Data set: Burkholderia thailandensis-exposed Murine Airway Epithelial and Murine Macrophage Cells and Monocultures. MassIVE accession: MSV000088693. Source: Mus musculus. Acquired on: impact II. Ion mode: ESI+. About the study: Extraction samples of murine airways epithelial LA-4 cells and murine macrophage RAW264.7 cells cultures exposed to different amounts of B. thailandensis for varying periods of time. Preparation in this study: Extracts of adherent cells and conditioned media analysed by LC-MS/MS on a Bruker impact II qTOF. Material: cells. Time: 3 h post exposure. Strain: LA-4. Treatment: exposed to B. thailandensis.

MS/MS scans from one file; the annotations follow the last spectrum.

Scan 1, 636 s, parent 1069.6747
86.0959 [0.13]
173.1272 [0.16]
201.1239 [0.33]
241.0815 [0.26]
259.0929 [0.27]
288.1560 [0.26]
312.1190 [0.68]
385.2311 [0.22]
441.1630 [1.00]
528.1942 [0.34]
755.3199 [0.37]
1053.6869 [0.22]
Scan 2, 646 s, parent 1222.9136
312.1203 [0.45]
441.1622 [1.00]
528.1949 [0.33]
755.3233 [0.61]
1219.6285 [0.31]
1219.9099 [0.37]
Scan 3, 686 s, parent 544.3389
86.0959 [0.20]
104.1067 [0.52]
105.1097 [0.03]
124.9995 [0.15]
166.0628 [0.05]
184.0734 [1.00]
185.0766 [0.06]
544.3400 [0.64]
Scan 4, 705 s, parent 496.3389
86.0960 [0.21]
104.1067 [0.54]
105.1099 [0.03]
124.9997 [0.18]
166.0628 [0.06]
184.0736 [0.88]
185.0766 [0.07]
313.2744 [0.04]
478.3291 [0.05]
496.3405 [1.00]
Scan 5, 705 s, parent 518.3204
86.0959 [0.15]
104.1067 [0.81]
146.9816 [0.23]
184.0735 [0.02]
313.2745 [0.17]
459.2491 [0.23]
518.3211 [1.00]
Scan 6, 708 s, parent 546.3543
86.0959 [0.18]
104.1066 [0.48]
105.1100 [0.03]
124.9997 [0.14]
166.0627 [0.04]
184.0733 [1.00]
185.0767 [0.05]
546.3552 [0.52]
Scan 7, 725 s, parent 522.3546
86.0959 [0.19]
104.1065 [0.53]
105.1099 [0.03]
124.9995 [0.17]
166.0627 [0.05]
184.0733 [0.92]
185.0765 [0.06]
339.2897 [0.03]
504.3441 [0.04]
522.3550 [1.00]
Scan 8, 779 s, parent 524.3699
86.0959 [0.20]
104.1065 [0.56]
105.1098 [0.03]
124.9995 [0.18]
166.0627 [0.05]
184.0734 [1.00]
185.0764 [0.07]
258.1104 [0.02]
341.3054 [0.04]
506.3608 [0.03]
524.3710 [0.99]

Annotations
1 (1069.6747): Unassigned.
2 (1222.9136): Unknown.
3 (544.3389): lysophosphatidylcholine; LPC 20:4; C28H50NO7P; [M+H]+. Double-bond position and branching are not determined.
Peak assignments: 544.3400 C28H51NO7P+ precursor | 184.0734 C5H15NO4P+ | 166.0628 C5H13NO3P+ | 124.9995 C2H6O4P+ | 104.1067 C5H14NO+ | 86.0959 C5H12N+
4 (496.3389): Fragments are those of a lysophosphatidylcholine. Mass fits LPC 16:0, C24H50NO7P, as [M+H]+. Branching and the place of the chain on the backbone are not determined.
Peak assignments: 496.3405 C24H51NO7P+ precursor | 478.3291 C24H49NO6P+ | 313.2744 C19H37O3+ | 184.0736 C5H15NO4P+ | 166.0628 C5H13NO3P+ | 124.9997 C2H6O4P+ | 104.1067 C5H14NO+ | 86.0960 C5H12N+
5 (518.3204): [M+Na]+ of LPC 16:0, C24H50NO7P; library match, given at the level the spectrum supports.
Peak assignments: 518.3211 C24H50NNaO7P+ precursor | 459.2491 C21H41NaO7P+ | 146.9816 C2H5NaO4P+ | 104.1067 C5H14NO+ | 86.0959 C5H12N+
6 (546.3543): Lipid: LPC 20:3 (C28H52NO7P, [M+H]+).
Peak assignments: 546.3552 C28H53NO7P+ precursor | 184.0733 C5H15NO4P+ | 124.9997 C2H6O4P+ | 104.1066 C5H14NO+ | 86.0959 C5H12N+
7 (522.3546): [M+H]+ of LPC 18:1, C26H52NO7P (rule-based lipid annotation).
Peak assignments: 522.3550 C26H53NO7P+ precursor | 184.0733 C5H15NO4P+ | 166.0627 C5H13NO3P+ | 124.9995 C2H6O4P+ | 104.1065 C5H14NO+ | 86.0959 C5H12N+
8 (524.3699): LPC 18:0, C26H54NO7P, [M+H]+; lysophosphatidylcholine by its class-specific fragments.
Peak assignments: 524.3710 C26H55NO7P+ precursor | 184.0734 C5H15NO4P+ | 166.0627 C5H13NO3P+ | 124.9995 C2H6O4P+ | 104.1065 C5H14NO+ | 86.0959 C5H12N+
